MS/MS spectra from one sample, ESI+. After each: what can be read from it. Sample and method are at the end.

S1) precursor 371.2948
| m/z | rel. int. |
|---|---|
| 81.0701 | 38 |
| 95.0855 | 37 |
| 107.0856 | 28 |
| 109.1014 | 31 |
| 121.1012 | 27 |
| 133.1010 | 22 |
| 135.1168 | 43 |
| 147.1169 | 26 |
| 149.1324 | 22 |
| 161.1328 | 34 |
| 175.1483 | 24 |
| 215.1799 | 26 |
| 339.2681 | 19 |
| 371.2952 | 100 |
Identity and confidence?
Ion formula C25H39O2+; adduct and structure open. Class: Steroids and steroid derivatives. Confidence 1.00. Retention time: 6.7 min.
Peak assignments: 81.0701 = C6H9+; 95.0855 = C7H11+; 107.0856 = C8H11+; 109.1014 = C8H13+; 121.1012 = C9H13+; 133.1010 = C10H13+; 135.1168 = C10H15+; 147.1169 = C11H15+; 149.1324 = C11H17+; 161.1328 = C12H17+; 175.1483 = C13H19+; 215.1799 = C16H23+; 339.2681 = C24H35O+; 371.2952 = C25H39O2+ (precursor)

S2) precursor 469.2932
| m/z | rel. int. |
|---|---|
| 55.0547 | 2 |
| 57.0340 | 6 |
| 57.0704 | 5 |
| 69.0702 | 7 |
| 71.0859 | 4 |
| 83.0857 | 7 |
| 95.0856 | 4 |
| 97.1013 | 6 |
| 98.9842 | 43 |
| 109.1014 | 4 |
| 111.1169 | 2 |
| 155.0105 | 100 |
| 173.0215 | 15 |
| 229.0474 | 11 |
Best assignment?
[M+H]+ of LPG O-16:1, C22H45O8P. Confidence 0.93. Retention time: 6.6 min.
Peak assignments: 57.0340 = C3H5O+; 57.0704 = C4H9+; 69.0702 = C5H9+; 83.0857 = C6H11+; 95.0856 = C7H11+; 97.1013 = C7H13+; 98.9842 = H4O4P+; 109.1014 = C8H13+; 155.0105 = C3H8O5P+; 173.0215 = C3H10O6P+; 229.0474 = C6H14O7P+

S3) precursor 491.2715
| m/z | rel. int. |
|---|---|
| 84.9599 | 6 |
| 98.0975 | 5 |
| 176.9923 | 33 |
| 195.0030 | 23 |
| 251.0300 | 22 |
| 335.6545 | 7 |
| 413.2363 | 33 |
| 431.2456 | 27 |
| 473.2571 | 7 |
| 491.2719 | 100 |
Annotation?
No annotation. Retention time: 6.7 min.
